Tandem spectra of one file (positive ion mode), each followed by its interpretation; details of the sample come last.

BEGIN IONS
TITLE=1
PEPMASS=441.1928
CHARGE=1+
107.047 9
123.008 5
139.039 22 C7H7O3+
141.018 10 C6H5O4+
165.018 100 C8H5O4+
166.022 9
179.034 9 C9H7O4+
183.029 22 C8H7O5+
195.031 5
255.067 9 C15H11O4+
273.073 3
301.071 65 C16H13O6+
302.078 11
423.183 4 C25H27O6+ (H2O lost)
END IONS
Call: Ion formula C25H29O7+; adduct and structure open. Retention 182 s.

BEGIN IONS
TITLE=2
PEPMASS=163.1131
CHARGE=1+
79.056 8 C6H7+ (C5H8O lost)
89.038 4
95.048 27 C6H7O+ (C5H8 lost)
105.047 40
106.048 6
107.051 100 C7H7O+ (C4H8 lost)
135.059 4
135.081 3
END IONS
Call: Ion formula C11H15O+; adduct and structure open. Retention 177 s.

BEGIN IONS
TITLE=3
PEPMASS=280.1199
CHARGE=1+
107.047 19 C7H7O+
119.052 14
124.011 4
131.050 4 C9H7O+
135.041 13
136.049 4
145.032 7
147.044 10 C9H7O2+
148.047 4
161.017 5
166.080 6
171.081 7 C12H11O+
175.036 40
176.041 4
184.134 4
187.034 4
189.048 4
191.031 14
191.096 4
203.070 100 C12H11O3+ (C2H7NO2 lost)
204.073 8
210.789 5
215.078 4
226.992 4
245.047 5
245.088 11
262.139 5
263.082 5
END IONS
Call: Ion formula C14H18NO5+; adduct and structure open. Retention 147 s.
Chance of each structure for C14H14O5 [M+NH4]+: 36% Khellactone, CC1(C)Oc2ccc3ccc(=O)oc3c2C(O)C1O | 64% something else

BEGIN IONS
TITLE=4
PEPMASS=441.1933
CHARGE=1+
107.049 10 C7H7O+
123.008 4
123.043 2
135.044 3
139.039 19 C7H7O3+
141.018 9 C6H5O4+
165.018 100 C8H5O4+
166.021 11
179.034 6 C9H7O4+
183.029 26 C8H7O5+
184.027 2
195.027 11 C9H7O5+
227.066 2
255.065 11 C15H11O4+
273.077 4
283.058 5 C16H11O5+
301.071 75 C16H13O6+
302.074 9
303.120 2
395.190 3
423.181 4 C25H27O6+ (H2O lost)
441.190 7 C25H29O7+ (precursor)
END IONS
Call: Ion formula C25H29O7+; adduct and structure open. Retention 184 s.

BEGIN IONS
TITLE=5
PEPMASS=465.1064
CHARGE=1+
97.053 6
111.009 8 C5H3O3+
125.100 7
142.124 6
153.020 12
154.018 5
154.127 4
160.095 4
161.060 4 C10H9O2+
179.072 5 C10H11O3+
183.040 4
217.116 3
224.126 3
229.051 9 C13H9O4+
230.056 4
231.091 7
237.122 7
241.093 4
247.061 4 C13H11O5+
249.119 3
256.977 5 C5H5O12+
257.044 9 C14H9O5+
264.062 4
274.046 4
303.050 100 C15H11O7+
303.135 8
304.058 23
429.204 5
END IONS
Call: Ion formula C21H21O12+; adduct and structure open. Retention 132 s.

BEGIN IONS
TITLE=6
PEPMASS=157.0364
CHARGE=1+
74.937 2
77.990 3
78.996 3
79.021 100 C2H7OS+ (C2H6OS lost)
86.007 2
86.994 5
87.102 2
95.008 18
104.014 11
END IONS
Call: Ion formula C4H13O2S2+; adduct and structure open. Retention 472 s.

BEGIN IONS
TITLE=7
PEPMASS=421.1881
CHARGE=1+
109.057 5
115.007 6
115.052 4
130.076 10
138.069 4
141.074 6
144.057 11
145.072 6
154.064 4
155.067 8
158.077 7
159.082 29 C11H11O+
172.053 5
185.060 5 C12H9O2+
187.079 5
189.096 6
199.074 13 C13H11O2+
203.069 8 C12H11O3+
204.081 9
219.102 11 C13H15O3+
231.102 9 C14H15O3+
233.106 4
234.091 4
249.113 100 C14H17O4+
250.116 25
269.085 6
278.096 4
321.110 4
END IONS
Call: [M+H]+ of C22H28O8: COc1cc(C2c3c(cc(O)c(O)c3OC)CC(CO)C2CO)cc(OC)c1OC. Retention 132 s.
Chance of each structure for C22H28O8 [M+H]+: 100% COc1cc(C2c3c(cc(O)c(O)c3OC)CC(CO)C2CO)cc(OC)c1OC | 0% something else

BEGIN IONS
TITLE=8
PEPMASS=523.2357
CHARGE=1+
121.031 2
243.066 3
299.055 100 C16H11O6+
300.058 17
315.053 10 C16H11O7+
END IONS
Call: Ion formula C30H35O8+; adduct and structure open. Retention 223 s.

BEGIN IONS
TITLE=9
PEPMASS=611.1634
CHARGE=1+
85.029 7 C4H5O2+
98.061 3
98.098 5
100.041 5
100.085 6
132.055 5
142.124 10
148.070 4
149.126 5
161.067 6
163.092 3
163.911 3
197.099 4
243.152 4
261.124 4
272.175 4
283.201 4
285.117 4 C10H21O9+
303.051 100 C15H11O7+
304.055 13
313.107 3
345.187 5
394.973 4 C11H7O16+
477.146 4
488.078 4
492.214 4
566.341 5
597.052 3
END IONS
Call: Ion formula C27H31O16+; adduct and structure open. Retention 129 s.

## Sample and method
MS platform: Maxis II HD Bruker q-TOF
Preparation in this study: Pooled pure compounds per plate column, analysed by LC-ESI-MS/MS on a Maxis II HD Bruker q-TOF in positive mode with one LC method.
Run details: run type: standard
Dataset: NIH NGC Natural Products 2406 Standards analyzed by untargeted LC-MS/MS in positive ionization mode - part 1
Keywords: Natural Products, NIH, Standards, Spectral libraries, Pure compounds
